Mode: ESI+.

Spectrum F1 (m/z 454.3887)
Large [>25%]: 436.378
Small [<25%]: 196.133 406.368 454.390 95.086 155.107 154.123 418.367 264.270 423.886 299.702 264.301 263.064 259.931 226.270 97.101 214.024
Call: Composition C27H52NO4+; not identified further. It comes off at 446 s.
Fragment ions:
- 454.390 = C27H52NO4+ (precursor)
- 436.378 = C27H50NO3+ loss of H2O
- 418.367 = C27H48NO2+ loss of 2 H2O
- 406.368 = C26H48NO2+ loss of CH4O2
- 196.133 = C11H18NO2+
- 155.107 = C9H15O2+
- 154.123 = C9H16NO+
- 95.086 = C7H11+

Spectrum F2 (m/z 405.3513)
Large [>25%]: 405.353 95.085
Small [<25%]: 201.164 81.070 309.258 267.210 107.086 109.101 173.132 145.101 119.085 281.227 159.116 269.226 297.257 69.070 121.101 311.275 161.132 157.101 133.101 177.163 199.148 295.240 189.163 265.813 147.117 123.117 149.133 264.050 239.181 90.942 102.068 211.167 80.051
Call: Ion formula probably C30H45+. It comes off at 437 s.
Fragment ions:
- 405.353 = C30H45+ (precursor)
- 311.275 = C23H35+ loss of C7H10
- 309.258 = C23H33+ loss of C7H12
- 297.257 = C22H33+ loss of C8H12
- 281.227 = C21H29+ loss of C9H16
- 269.226 = C20H29+ loss of C10H16
- 267.210 = C20H27+ loss of C10H18
- 201.164 = C15H21+
- 199.148 = C15H19+
- 189.163 = C14H21+
- 173.132 = C13H17+
- 161.132 = C12H17+
- 159.116 = C12H15+
- 157.101 = C12H13+
- 149.133 = C11H17+
- 147.117 = C11H15+
- 145.101 = C11H13+
- 133.101 = C10H13+
- 123.117 = C9H15+
- 121.101 = C9H13+
- 119.085 = C9H11+
- 109.101 = C8H13+
- 107.086 = C8H11+
- 95.085 = C7H11+
- 81.070 = C6H9+
- 69.070 = C5H9+

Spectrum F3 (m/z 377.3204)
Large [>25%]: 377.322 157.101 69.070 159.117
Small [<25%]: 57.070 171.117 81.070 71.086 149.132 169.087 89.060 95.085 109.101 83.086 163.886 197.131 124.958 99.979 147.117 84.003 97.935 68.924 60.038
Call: Composition C28H41+; not identified further. This ion alone may not settle the call. It comes off at 423 s.
Fragment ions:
- 377.322 = C28H41+ (precursor)
- 171.117 = C13H15+
- 159.117 = C12H15+
- 157.101 = C12H13+
- 149.132 = C11H17+
- 147.117 = C11H15+
- 109.101 = C8H13+
- 95.085 = C7H11+
- 83.086 = C6H11+
- 81.070 = C6H9+
- 71.086 = C5H11+
- 69.070 = C5H9+
- 57.070 = C4H9+

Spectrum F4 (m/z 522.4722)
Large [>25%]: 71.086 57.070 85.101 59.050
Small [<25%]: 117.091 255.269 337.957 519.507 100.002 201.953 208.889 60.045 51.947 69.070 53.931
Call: Likely formula C29H60O6 ([M+NH4]+, ion C29H64NO6+). Class: Organooxygen compounds. It comes off at 451 s.
Possible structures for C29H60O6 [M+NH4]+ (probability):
- 0.15 CCCCCCCCCCCCCCOCC(C)OCC(C)OCC(C)OCC(C)OCC(C)O (in silico)
- 0.85 something else
Fragment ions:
- 255.269 = C17H35O+
- 117.091 = C6H13O2+
- 85.101 = C6H13+
- 71.086 = C5H11+
- 69.070 = C5H9+
- 59.050 = C3H7O+
- 57.070 = C4H9+

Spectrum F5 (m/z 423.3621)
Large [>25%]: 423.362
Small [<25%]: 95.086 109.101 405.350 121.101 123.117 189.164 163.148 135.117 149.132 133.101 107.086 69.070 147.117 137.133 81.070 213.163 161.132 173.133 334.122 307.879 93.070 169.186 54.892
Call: Composition C30H47O+; not identified further. Class: Prenol lipids. It comes off at 445 s.
Fragment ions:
- 423.362 = C30H47O+ (precursor)
- 405.350 = C30H45+ loss of H2O
- 213.163 = C16H21+
- 189.164 = C14H21+
- 173.133 = C13H17+
- 163.148 = C12H19+
- 161.132 = C12H17+
- 149.132 = C11H17+
- 147.117 = C11H15+
- 137.133 = C10H17+
- 135.117 = C10H15+
- 133.101 = C10H13+
- 123.117 = C9H15+
- 121.101 = C9H13+
- 109.101 = C8H13+
- 107.086 = C8H11+
- 95.086 = C7H11+
- 93.070 = C7H9+
- 81.070 = C6H9+
- 69.070 = C5H9+

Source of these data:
Source: Homo sapiens
Mass spectrometer: Q Exactive
Preparation in this study: Dry swabs extracted with ethanol-water or methanol-water, with sulfa drug internal standards; reverse-phase C18 LC-MS on Q Exactive, positive electrospray.
This injection: extract: ethanol-water (1:1); material: skin swab; clinical group: Staphylococcus aureus device infection; method: C18 reverse phase, positive ESI, Q Exactive; treatment: bacteriophage therapy with antibiotics; time: day 20
Title: Bacteriophage
Tags: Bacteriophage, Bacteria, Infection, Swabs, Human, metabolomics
